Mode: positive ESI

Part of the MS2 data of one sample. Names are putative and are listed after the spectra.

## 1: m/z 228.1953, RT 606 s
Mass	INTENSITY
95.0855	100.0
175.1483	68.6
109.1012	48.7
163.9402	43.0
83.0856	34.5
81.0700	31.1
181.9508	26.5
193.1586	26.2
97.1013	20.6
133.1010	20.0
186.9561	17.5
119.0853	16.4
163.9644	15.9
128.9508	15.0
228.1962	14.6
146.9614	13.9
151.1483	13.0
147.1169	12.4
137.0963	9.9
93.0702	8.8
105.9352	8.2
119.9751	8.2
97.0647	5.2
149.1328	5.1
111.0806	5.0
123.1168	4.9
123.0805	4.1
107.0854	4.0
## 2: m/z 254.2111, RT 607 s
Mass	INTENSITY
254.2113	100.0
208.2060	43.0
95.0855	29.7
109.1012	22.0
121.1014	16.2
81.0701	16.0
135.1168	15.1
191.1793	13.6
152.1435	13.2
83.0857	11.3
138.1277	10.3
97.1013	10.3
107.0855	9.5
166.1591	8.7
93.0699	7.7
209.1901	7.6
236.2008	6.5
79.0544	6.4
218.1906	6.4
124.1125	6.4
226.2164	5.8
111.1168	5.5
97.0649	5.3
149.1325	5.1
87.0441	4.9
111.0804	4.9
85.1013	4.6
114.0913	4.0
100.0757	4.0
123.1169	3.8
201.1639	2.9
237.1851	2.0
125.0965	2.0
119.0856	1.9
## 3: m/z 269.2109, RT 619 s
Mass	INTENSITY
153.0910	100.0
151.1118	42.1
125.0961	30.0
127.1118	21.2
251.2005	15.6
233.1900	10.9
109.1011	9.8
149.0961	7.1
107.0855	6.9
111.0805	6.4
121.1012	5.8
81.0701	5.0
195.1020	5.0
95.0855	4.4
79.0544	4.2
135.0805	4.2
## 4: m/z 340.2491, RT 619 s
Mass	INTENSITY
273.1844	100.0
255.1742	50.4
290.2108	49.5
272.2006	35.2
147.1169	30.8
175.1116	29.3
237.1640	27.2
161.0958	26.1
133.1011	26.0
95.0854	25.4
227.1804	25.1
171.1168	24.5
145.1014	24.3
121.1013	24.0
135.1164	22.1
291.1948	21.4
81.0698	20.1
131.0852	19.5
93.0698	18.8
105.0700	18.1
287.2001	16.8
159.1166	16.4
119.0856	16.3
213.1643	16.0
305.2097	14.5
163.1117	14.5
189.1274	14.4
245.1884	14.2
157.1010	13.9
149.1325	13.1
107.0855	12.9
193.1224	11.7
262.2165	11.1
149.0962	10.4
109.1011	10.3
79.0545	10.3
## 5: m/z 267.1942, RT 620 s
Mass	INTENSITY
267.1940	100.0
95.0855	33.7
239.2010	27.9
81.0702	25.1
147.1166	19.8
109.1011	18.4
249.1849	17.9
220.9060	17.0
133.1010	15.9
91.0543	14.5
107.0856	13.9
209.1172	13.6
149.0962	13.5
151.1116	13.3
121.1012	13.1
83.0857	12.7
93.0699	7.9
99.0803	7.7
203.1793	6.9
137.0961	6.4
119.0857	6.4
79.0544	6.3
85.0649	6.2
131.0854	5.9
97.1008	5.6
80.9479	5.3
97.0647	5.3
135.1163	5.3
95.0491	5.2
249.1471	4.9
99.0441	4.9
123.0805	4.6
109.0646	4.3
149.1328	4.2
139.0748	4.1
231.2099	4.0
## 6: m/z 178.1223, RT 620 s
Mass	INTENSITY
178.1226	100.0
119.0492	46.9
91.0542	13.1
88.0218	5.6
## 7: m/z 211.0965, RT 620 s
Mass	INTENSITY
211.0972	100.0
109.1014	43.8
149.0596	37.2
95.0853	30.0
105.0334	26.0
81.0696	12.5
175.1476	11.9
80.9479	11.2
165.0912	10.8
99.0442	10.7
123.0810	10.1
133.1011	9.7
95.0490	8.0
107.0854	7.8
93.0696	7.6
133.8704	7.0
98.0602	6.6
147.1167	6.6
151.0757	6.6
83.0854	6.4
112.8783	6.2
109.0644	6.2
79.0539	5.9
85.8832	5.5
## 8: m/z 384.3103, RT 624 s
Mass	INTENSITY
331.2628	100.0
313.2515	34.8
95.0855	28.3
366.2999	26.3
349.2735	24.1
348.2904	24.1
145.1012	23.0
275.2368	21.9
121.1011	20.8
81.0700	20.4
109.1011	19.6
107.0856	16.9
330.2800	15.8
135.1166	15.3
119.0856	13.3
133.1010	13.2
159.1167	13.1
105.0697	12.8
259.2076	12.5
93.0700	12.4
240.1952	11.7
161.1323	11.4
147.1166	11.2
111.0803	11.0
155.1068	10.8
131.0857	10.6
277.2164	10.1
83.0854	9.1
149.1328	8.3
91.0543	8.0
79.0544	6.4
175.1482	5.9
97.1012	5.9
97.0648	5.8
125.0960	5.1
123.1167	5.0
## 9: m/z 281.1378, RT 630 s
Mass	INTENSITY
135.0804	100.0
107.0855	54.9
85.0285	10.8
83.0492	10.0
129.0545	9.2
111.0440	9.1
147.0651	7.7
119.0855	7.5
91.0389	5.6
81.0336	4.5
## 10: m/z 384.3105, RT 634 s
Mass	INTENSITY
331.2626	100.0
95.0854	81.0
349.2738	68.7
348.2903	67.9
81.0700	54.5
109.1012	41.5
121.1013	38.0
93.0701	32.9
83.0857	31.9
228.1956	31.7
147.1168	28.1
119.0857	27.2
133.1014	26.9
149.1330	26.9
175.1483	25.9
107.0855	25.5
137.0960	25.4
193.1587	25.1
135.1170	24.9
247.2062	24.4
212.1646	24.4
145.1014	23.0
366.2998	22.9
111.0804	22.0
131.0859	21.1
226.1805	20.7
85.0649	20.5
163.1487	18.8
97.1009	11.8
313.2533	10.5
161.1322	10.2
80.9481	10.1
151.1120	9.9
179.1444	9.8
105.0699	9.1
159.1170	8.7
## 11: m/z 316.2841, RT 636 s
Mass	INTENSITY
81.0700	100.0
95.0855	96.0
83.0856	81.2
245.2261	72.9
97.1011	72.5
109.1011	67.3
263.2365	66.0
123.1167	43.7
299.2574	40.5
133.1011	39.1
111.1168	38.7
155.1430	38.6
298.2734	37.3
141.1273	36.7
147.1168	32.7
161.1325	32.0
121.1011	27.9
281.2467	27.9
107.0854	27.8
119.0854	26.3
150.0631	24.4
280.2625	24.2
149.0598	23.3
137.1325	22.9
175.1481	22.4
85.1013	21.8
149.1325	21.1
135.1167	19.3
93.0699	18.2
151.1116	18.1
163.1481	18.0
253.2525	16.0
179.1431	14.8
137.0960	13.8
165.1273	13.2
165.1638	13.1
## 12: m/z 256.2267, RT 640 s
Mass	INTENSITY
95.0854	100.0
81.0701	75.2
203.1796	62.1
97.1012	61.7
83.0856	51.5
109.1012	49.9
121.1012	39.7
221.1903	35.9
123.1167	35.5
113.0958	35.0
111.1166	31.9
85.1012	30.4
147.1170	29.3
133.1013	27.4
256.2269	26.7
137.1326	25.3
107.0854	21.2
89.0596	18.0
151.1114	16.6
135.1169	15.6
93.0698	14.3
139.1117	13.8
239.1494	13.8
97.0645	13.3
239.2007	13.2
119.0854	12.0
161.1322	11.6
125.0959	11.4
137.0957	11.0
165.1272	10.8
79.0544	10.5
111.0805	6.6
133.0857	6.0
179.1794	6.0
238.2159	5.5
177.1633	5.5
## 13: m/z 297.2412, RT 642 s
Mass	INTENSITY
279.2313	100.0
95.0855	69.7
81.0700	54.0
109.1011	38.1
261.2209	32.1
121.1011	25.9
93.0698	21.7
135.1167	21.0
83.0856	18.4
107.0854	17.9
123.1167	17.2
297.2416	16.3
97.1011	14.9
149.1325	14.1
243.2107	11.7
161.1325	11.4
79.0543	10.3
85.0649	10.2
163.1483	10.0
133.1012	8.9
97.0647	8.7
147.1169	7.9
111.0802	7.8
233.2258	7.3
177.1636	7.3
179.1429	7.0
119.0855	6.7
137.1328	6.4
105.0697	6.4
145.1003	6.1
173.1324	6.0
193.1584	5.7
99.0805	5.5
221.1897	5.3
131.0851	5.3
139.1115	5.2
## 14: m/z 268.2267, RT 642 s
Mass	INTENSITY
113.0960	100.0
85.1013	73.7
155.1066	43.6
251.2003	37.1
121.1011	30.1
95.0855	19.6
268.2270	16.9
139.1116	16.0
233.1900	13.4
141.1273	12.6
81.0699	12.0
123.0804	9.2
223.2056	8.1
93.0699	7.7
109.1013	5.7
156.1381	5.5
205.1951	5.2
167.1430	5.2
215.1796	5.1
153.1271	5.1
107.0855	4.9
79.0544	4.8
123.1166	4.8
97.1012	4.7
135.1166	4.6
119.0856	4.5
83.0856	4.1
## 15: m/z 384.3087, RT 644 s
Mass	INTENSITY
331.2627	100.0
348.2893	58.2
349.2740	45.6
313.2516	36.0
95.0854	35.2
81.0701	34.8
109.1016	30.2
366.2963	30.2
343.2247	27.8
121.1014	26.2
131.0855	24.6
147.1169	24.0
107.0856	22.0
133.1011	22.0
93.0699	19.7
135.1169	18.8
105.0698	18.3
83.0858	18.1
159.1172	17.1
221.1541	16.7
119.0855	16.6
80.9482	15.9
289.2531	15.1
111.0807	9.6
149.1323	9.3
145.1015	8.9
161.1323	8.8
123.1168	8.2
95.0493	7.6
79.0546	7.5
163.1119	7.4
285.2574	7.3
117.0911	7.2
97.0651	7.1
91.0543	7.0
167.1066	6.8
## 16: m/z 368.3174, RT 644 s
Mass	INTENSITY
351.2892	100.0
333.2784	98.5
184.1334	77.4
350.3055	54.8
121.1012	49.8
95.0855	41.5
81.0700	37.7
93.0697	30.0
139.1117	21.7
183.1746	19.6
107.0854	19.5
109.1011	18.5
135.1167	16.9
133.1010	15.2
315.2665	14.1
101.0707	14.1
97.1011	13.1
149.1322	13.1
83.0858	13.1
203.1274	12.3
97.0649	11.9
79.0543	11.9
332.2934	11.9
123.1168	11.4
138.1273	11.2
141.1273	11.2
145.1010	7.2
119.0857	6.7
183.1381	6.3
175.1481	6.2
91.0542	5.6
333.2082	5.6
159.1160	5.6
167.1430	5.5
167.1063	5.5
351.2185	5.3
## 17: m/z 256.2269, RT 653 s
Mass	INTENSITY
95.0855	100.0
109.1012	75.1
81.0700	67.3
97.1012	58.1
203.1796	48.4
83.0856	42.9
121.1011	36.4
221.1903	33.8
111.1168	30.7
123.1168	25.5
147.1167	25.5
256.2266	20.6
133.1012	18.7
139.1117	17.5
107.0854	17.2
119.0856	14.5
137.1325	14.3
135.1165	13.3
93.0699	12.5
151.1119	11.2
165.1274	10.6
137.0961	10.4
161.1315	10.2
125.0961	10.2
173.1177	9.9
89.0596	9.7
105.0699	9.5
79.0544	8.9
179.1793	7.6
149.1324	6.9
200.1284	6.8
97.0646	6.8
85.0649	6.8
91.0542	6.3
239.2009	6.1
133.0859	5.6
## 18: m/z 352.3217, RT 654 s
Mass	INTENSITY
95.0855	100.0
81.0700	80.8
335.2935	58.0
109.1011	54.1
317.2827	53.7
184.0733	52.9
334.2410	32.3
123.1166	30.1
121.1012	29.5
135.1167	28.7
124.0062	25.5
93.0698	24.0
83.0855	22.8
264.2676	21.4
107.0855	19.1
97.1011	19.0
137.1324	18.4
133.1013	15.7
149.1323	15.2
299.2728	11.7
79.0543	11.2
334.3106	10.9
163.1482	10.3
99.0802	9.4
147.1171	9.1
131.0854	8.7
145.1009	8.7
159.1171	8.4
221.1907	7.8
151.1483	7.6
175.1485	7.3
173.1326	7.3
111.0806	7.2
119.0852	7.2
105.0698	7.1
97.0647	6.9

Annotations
1 (228.1953): Composition C13H26NO2+; not identified further.
Assigned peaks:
- 81.0700 C6H9+
- 83.0856 C6H11+
- 93.0702 C7H9+
- 95.0855 C7H11+
- 97.0647 C6H9O+
- 97.1013 C7H13+
- 107.0854 C8H11+
- 109.1012 C8H13+
- 111.0806 C7H11O+
- 119.0853 C9H11+
- 123.0805 C8H11O+
- 123.1168 C9H15+
- 133.1010 C10H13+ (C3H13NO2 lost)
- 147.1169 C11H15+ (C2H11NO2 lost)
- 149.1328 C11H17+ (C2H9NO2 lost)
- 151.1483 C11H19+ (C2H7NO2 lost)
- 175.1483 C13H19+ (2 H2O + NH3 lost)
- 193.1586 C13H21O+ (H2O + NH3 lost)
- 228.1962 precursor
2 (254.2111): Composition C15H28NO2+; not identified further.
Assigned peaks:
- 79.0544 C6H7+
- 81.0701 C6H9+
- 83.0857 C6H11+
- 85.1013 C6H13+
- 87.0441 C4H7O2+
- 93.0699 C7H9+
- 95.0855 C7H11+
- 97.0649 C6H9O+
- 97.1013 C7H13+
- 100.0757 C5H10NO+
- 107.0855 C8H11+
- 109.1012 C8H13+
- 111.0804 C7H11O+
- 111.1168 C8H15+
- 114.0913 C6H12NO+
- 119.0856 C9H11+
- 121.1014 C9H13+
- 123.1169 C9H15+
- 124.1125 C8H14N+
- 125.0965 C8H13O+
- 135.1168 C10H15+
- 138.1277 C9H16N+
- 149.1325 C11H17+
- 152.1435 C10H18N+
- 166.1591 C11H20N+ (C4H8O2 lost)
- 191.1793 C14H23+ (CH5NO2 lost)
- 201.1639 C15H21+ (2 H2O + NH3 lost)
- 208.2060 C14H26N+ (CH2O2 lost)
- 209.1901 C14H25O+ (CH3NO lost)
- 218.1906 C15H24N+ (2 H2O lost)
- 226.2164 C14H28NO+ (CO lost)
- 236.2008 C15H26NO+ (H2O lost)
- 237.1851 C15H25O2+ (NH3 lost)
- 254.2113 precursor
3 (269.2109): Composition C16H29O3+; not identified further.
Assigned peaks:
- 79.0544 C6H7+
- 81.0701 C6H9+
- 95.0855 C7H11+
- 107.0855 C8H11+
- 109.1011 C8H13+
- 111.0805 C7H11O+
- 121.1012 C9H13+
- 125.0961 C8H13O+
- 127.1118 C8H15O+
- 135.0805 C9H11O+
- 151.1118 C10H15O+
- 153.0910 C9H13O2+
- 233.1900 C16H25O+ (2 H2O lost)
- 251.2005 C16H27O2+ (H2O lost)
4 (340.2491): Composition C19H34NO4+; not identified further.
Assigned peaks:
- 79.0545 C6H7+
- 81.0698 C6H9+
- 93.0698 C7H9+
- 95.0854 C7H11+
- 105.0700 C8H9+
- 107.0855 C8H11+
- 109.1011 C8H13+
- 119.0856 C9H11+
- 121.1013 C9H13+
- 131.0852 C10H11+
- 133.1011 C10H13+
- 135.1164 C10H15+
- 145.1014 C11H13+
- 147.1169 C11H15+
- 149.0962 C10H13O+
- 149.1325 C11H17+
- 157.1010 C12H13+
- 159.1166 C12H15+
- 161.0958 C11H13O+
- 163.1117 C11H15O+
- 171.1168 C13H15+
- 175.1116 C12H15O+
- 193.1224 C12H17O2+
- 213.1643 C16H21+
- 227.1804 C17H23+
- 237.1640 C18H21+
- 255.1742 C18H23O+ (CH11NO3 lost)
- 262.2165 C17H28NO+ (C2H6O3 lost)
- 272.2006 C18H26NO+ (CH8O3 lost)
- 273.1844 C18H25O2+ (CH9NO2 lost)
- 287.2001 C19H27O2+ (2 H2O + NH3 lost)
- 290.2108 C18H28NO2+ (CH6O2 lost)
- 291.1948 C18H27O3+ (CH7NO lost)
- 305.2097 C19H29O3+ (H2O + NH3 lost)
5 (267.1942): Composition C16H27O3+; not identified further.
Assigned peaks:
- 79.0544 C6H7+
- 81.0702 C6H9+
- 83.0857 C6H11+
- 85.0649 C5H9O+
- 91.0543 C7H7+
- 93.0699 C7H9+
- 95.0491 C6H7O+
- 95.0855 C7H11+
- 97.0647 C6H9O+
- 97.1008 C7H13+
- 99.0441 C5H7O2+
- 99.0803 C6H11O+
- 107.0856 C8H11+
- 109.0646 C7H9O+
- 109.1011 C8H13+
- 119.0857 C9H11+
- 121.1012 C9H13+
- 123.0805 C8H11O+
- 131.0854 C10H11+
- 133.1010 C10H13+
- 135.1163 C10H15+
- 137.0961 C9H13O+
- 139.0748 C8H11O2+
- 147.1166 C11H15+
- 149.0962 C10H13O+
- 149.1328 C11H17+
- 151.1116 C10H15O+
- 203.1793 C15H23+ (CH2O2 + H2O lost)
- 209.1172 C12H17O3+ (C4H10 lost)
- 239.2010 C15H27O2+ (CO lost)
- 249.1849 C16H25O2+ (H2O lost)
- 267.1940 precursor
6 (178.1223): Composition C11H16NO+; not identified further.
Possible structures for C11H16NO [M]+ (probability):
- trimethyl(phenacyl)azanium, C[N+](C)(C)CC(=O)c1ccccc1 0.15
- (2-formylphenyl)methyl-trimethylazanium, C[N+](C)(C)Cc1ccccc1C=O 0.05
- none of these 0.80
Assigned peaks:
- 91.0542 C7H7+ (C4H9NO lost)
- 119.0492 C8H7O+ (C3H9N lost)
- 178.1226 precursor
7 (211.0965): C11H15O4+; most likely C11H14O4 as [M+H]+. No structure assigned.
Assigned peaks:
- 79.0539 C6H7+
- 81.0696 C6H9+
- 83.0854 C6H11+
- 93.0696 C7H9+
- 95.0490 C6H7O+
- 95.0853 C7H11+
- 99.0442 C5H7O2+
- 105.0334 C7H5O+
- 107.0854 C8H11+
- 109.0644 C7H9O+
- 109.1014 C8H13+
- 123.0810 C8H11O+ (C3H4O3 lost)
- 133.1011 C10H13+ (CH2O4 lost)
- 149.0596 C9H9O2+ (C2H6O2 lost)
- 151.0757 C9H11O2+ (C2H4O2 lost)
- 165.0912 C10H13O2+ (CH2O2 lost)
- 211.0972 precursor
8 (384.3103): Composition C22H42NO4+; not identified further.
Assigned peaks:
- 79.0544 C6H7+
- 81.0700 C6H9+
- 83.0854 C6H11+
- 91.0543 C7H7+
- 93.0700 C7H9+
- 95.0855 C7H11+
- 97.0648 C6H9O+
- 97.1012 C7H13+
- 105.0697 C8H9+
- 107.0856 C8H11+
- 109.1011 C8H13+
- 111.0803 C7H11O+
- 119.0856 C9H11+
- 121.1011 C9H13+
- 123.1167 C9H15+
- 125.0960 C8H13O+
- 131.0857 C10H11+
- 133.1010 C10H13+
- 135.1166 C10H15+
- 145.1012 C11H13+
- 147.1166 C11H15+
- 149.1328 C11H17+
- 155.1068 C9H15O2+
- 159.1167 C12H15+
- 161.1323 C12H17+
- 175.1482 C13H19+
- 240.1952 C14H26NO2+
- 275.2368 C19H31O+
- 313.2515 C22H33O+ (H9NO3 lost)
- 330.2800 C22H36NO+ (3 H2O lost)
- 331.2628 C22H35O2+ (2 H2O + NH3 lost)
- 348.2904 C22H38NO2+ (2 H2O lost)
- 349.2735 C22H37O3+ (H2O + NH3 lost)
- 366.2999 C22H40NO3+ (H2O lost)
9 (281.1378): Composition C15H21O5+; not identified further.
Possible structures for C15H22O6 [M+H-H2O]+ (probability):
- Cc1ccc(C2OC(CO)C(O)C(C(O)CO)O2)cc1C 0.09
- Cc1ccc(C2OCC(O)C(C(O)C(O)CO)O2)c(C)c1 0.05
- none of these 0.86
Assigned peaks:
- 81.0336 C5H5O+
- 83.0492 C5H7O+
- 85.0285 C4H5O2+
- 91.0389 C3H7O3+
- 107.0855 C8H11+
- 111.0440 C6H7O2+
- 119.0855 C9H11+
- 129.0545 C6H9O3+
- 135.0804 C9H11O+
- 147.0651 C6H11O4+
10 (384.3105): Composition C22H42NO4+; not identified further.
Assigned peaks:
- 81.0700 C6H9+
- 83.0857 C6H11+
- 85.0649 C5H9O+
- 93.0701 C7H9+
- 95.0854 C7H11+
- 97.1009 C7H13+
- 105.0699 C8H9+
- 107.0855 C8H11+
- 109.1012 C8H13+
- 111.0804 C7H11O+
- 119.0857 C9H11+
- 121.1013 C9H13+
- 131.0859 C10H11+
- 133.1014 C10H13+
- 135.1170 C10H15+
- 137.0960 C9H13O+
- 145.1014 C11H13+
- 147.1168 C11H15+
- 149.1330 C11H17+
- 151.1120 C10H15O+
- 159.1170 C12H15+
- 161.1322 C12H17+
- 163.1487 C12H19+
- 175.1483 C13H19+
- 193.1587 C13H21O+
- 212.1646 C12H22NO2+
- 226.1805 C13H24NO2+
- 228.1956 C13H26NO2+
- 313.2533 C22H33O+ (H9NO3 lost)
- 331.2626 C22H35O2+ (2 H2O + NH3 lost)
- 348.2903 C22H38NO2+ (2 H2O lost)
- 349.2738 C22H37O3+ (H2O + NH3 lost)
- 366.2998 C22H40NO3+ (H2O lost)
11 (316.2841): Composition C18H38NO3+; not identified further.
Assigned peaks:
- 81.0700 C6H9+
- 83.0856 C6H11+
- 85.1013 C6H13+
- 93.0699 C7H9+
- 95.0855 C7H11+
- 97.1011 C7H13+
- 107.0854 C8H11+
- 109.1011 C8H13+
- 111.1168 C8H15+
- 119.0854 C9H11+
- 121.1011 C9H13+
- 123.1167 C9H15+
- 133.1011 C10H13+
- 135.1167 C10H15+
- 137.0960 C9H13O+
- 137.1325 C10H17+
- 141.1273 C9H17O+
- 147.1168 C11H15+
- 149.1325 C11H17+
- 151.1116 C10H15O+
- 155.1430 C10H19O+
- 161.1325 C12H17+
- 163.1481 C12H19+
- 165.1273 C11H17O+
- 165.1638 C12H21+
- 245.2261 C18H29+ (H9NO3 lost)
- 253.2525 C17H33O+ (CH5NO2 lost)
- 263.2365 C18H31O+ (2 H2O + NH3 lost)
- 280.2625 C18H34NO+ (2 H2O lost)
- 281.2467 C18H33O2+ (H2O + NH3 lost)
- 298.2734 C18H36NO2+ (H2O lost)
- 299.2574 C18H35O3+ (NH3 lost)
12 (256.2267): Composition C15H30NO2+; not identified further.
Assigned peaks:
- 79.0544 C6H7+
- 81.0701 C6H9+
- 83.0856 C6H11+
- 85.1012 C6H13+
- 93.0698 C7H9+
- 95.0854 C7H11+
- 97.0645 C6H9O+
- 97.1012 C7H13+
- 107.0854 C8H11+
- 109.1012 C8H13+
- 111.0805 C7H11O+
- 111.1166 C8H15+
- 113.0958 C7H13O+
- 119.0854 C9H11+
- 121.1012 C9H13+
- 123.1167 C9H15+
- 125.0959 C8H13O+
- 133.1013 C10H13+
- 135.1169 C10H15+
- 137.0957 C9H13O+
- 137.1326 C10H17+
- 139.1117 C9H15O+
- 161.1322 C12H17+ (C3H13NO2 lost)
- 177.1633 C13H21+ (C2H9NO2 lost)
- 179.1794 C13H23+ (C2H7NO2 lost)
- 203.1796 C15H23+ (2 H2O + NH3 lost)
- 221.1903 C15H25O+ (H2O + NH3 lost)
- 238.2159 C15H28NO+ (H2O lost)
- 239.2007 C15H27O2+ (NH3 lost)
- 256.2269 precursor
13 (297.2412): Composition C18H33O3+; not identified further.
Assigned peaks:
- 79.0543 C6H7+
- 81.0700 C6H9+
- 83.0856 C6H11+
- 85.0649 C5H9O+
- 93.0698 C7H9+
- 95.0855 C7H11+
- 97.0647 C6H9O+
- 97.1011 C7H13+
- 99.0805 C6H11O+
- 105.0697 C8H9+
- 107.0854 C8H11+
- 109.1011 C8H13+
- 111.0802 C7H11O+
- 119.0855 C9H11+
- 121.1011 C9H13+
- 123.1167 C9H15+
- 131.0851 C10H11+
- 133.1012 C10H13+
- 135.1167 C10H15+
- 137.1328 C10H17+
- 139.1115 C9H15O+
- 145.1003 C11H13+
- 147.1169 C11H15+
- 149.1325 C11H17+
- 161.1325 C12H17+
- 163.1483 C12H19+
- 177.1636 C13H21+
- 179.1429 C12H19O+
- 193.1584 C13H21O+
- 221.1897 C15H25O+ (C3H8O2 lost)
- 233.2258 C17H29+ (CH2O2 + H2O lost)
- 243.2107 C18H27+ (3 H2O lost)
- 261.2209 C18H29O+ (2 H2O lost)
- 279.2313 C18H31O2+ (H2O lost)
- 297.2416 precursor
14 (268.2267): Composition C16H30NO2+; not identified further.
Assigned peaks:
- 79.0544 C6H7+
- 81.0699 C6H9+
- 83.0856 C6H11+
- 85.1013 C6H13+
- 93.0699 C7H9+
- 95.0855 C7H11+
- 97.1012 C7H13+
- 107.0855 C8H11+
- 109.1013 C8H13+
- 113.0960 C7H13O+
- 119.0856 C9H11+
- 121.1011 C9H13+
- 123.0804 C8H11O+
- 123.1166 C9H15+
- 135.1166 C10H15+
- 139.1116 C9H15O+
- 141.1273 C9H17O+
- 153.1271 C10H17O+
- 155.1066 C9H15O2+
- 156.1381 C9H18NO+
- 167.1430 C11H19O+
- 205.1951 C15H25+ (CH5NO2 lost)
- 215.1796 C16H23+ (2 H2O + NH3 lost)
- 223.2056 C15H27O+ (CH3NO lost)
- 233.1900 C16H25O+ (H2O + NH3 lost)
- 251.2003 C16H27O2+ (NH3 lost)
- 268.2270 precursor
15 (384.3087): Composition C22H42NO4+; not identified further.
Assigned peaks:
- 79.0546 C6H7+
- 81.0701 C6H9+
- 83.0858 C6H11+
- 91.0543 C7H7+
- 93.0699 C7H9+
- 95.0493 C6H7O+
- 95.0854 C7H11+
- 97.0651 C6H9O+
- 105.0698 C8H9+
- 107.0856 C8H11+
- 109.1016 C8H13+
- 111.0807 C7H11O+
- 117.0911 C6H13O2+
- 119.0855 C9H11+
- 121.1014 C9H13+
- 123.1168 C9H15+
- 131.0855 C10H11+
- 133.1011 C10H13+
- 135.1169 C10H15+
- 145.1015 C11H13+
- 147.1169 C11H15+
- 149.1323 C11H17+
- 159.1172 C12H15+
- 161.1323 C12H17+
- 163.1119 C11H15O+
- 167.1066 C10H15O2+
- 285.2574 C21H33+ (CH9NO4 lost)
- 289.2531 C20H33O+ (C2H9NO3 lost)
- 313.2516 C22H33O+ (H9NO3 lost)
- 331.2627 C22H35O2+ (2 H2O + NH3 lost)
- 348.2893 C22H38NO2+ (2 H2O lost)
- 349.2740 C22H37O3+ (H2O + NH3 lost)
16 (368.3174): Composition C22H42NO3+; not identified further.
Assigned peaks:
- 79.0543 C6H7+
- 81.0700 C6H9+
- 83.0858 C6H11+
- 91.0542 C7H7+
- 93.0697 C7H9+
- 95.0855 C7H11+
- 97.0649 C6H9O+
- 97.1011 C7H13+
- 107.0854 C8H11+
- 109.1011 C8H13+
- 119.0857 C9H11+
- 121.1012 C9H13+
- 123.1168 C9H15+
- 133.1010 C10H13+
- 135.1167 C10H15+
- 139.1117 C9H15O+
- 141.1273 C9H17O+
- 145.1010 C11H13+
- 149.1322 C11H17+
- 159.1160 C12H15+
- 167.1063 C10H15O2+
- 167.1430 C11H19O+
- 175.1481 C13H19+
- 183.1381 C11H19O2+
- 183.1746 C12H23O+
- 184.1334 C10H18NO2+
- 315.2665 C22H35O+ (2 H2O + NH3 lost)
- 332.2934 C22H38NO+ (2 H2O lost)
- 333.2784 C22H37O2+ (H2O + NH3 lost)
- 350.3055 C22H40NO2+ (H2O lost)
- 351.2892 C22H39O3+ (NH3 lost)
17 (256.2269): Composition C15H30NO2+; not identified further.
Assigned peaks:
- 79.0544 C6H7+
- 81.0700 C6H9+
- 83.0856 C6H11+
- 85.0649 C5H9O+
- 91.0542 C7H7+
- 93.0699 C7H9+
- 95.0855 C7H11+
- 97.0646 C6H9O+
- 97.1012 C7H13+
- 105.0699 C8H9+
- 107.0854 C8H11+
- 109.1012 C8H13+
- 111.1168 C8H15+
- 119.0856 C9H11+
- 121.1011 C9H13+
- 123.1168 C9H15+
- 125.0961 C8H13O+
- 133.1012 C10H13+
- 135.1165 C10H15+
- 137.0961 C9H13O+
- 137.1325 C10H17+
- 139.1117 C9H15O+
- 161.1315 C12H17+ (C3H13NO2 lost)
- 179.1793 C13H23+ (C2H7NO2 lost)
- 203.1796 C15H23+ (2 H2O + NH3 lost)
- 221.1903 C15H25O+ (H2O + NH3 lost)
- 239.2009 C15H27O2+ (NH3 lost)
- 256.2266 precursor
18 (352.3217): Ion C22H42NO2+; neutral C22H41NO2, RDBE 3; structure open.
Assigned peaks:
- 79.0543 C6H7+
- 81.0700 C6H9+
- 83.0855 C6H11+
- 93.0698 C7H9+
- 95.0855 C7H11+
- 97.0647 C6H9O+
- 97.1011 C7H13+
- 99.0802 C6H11O+
- 105.0698 C8H9+
- 107.0855 C8H11+
- 109.1011 C8H13+
- 111.0806 C7H11O+
- 119.0852 C9H11+
- 121.1012 C9H13+
- 123.1166 C9H15+
- 131.0854 C10H11+
- 133.1013 C10H13+
- 135.1167 C10H15+
- 137.1324 C10H17+
- 145.1009 C11H13+
- 147.1171 C11H15+
- 149.1323 C11H17+
- 151.1483 C11H19+
- 159.1171 C12H15+
- 163.1482 C12H19+
- 173.1326 C13H17+
- 175.1485 C13H19+
- 221.1907 C15H25O+
- 264.2676 C18H34N+ (C4H8O2 lost)
- 299.2728 C22H35+ (2 H2O + NH3 lost)
- 317.2827 C22H37O+ (H2O + NH3 lost)
- 334.3106 C22H40NO+ (H2O lost)
- 335.2935 C22H39O2+ (NH3 lost)
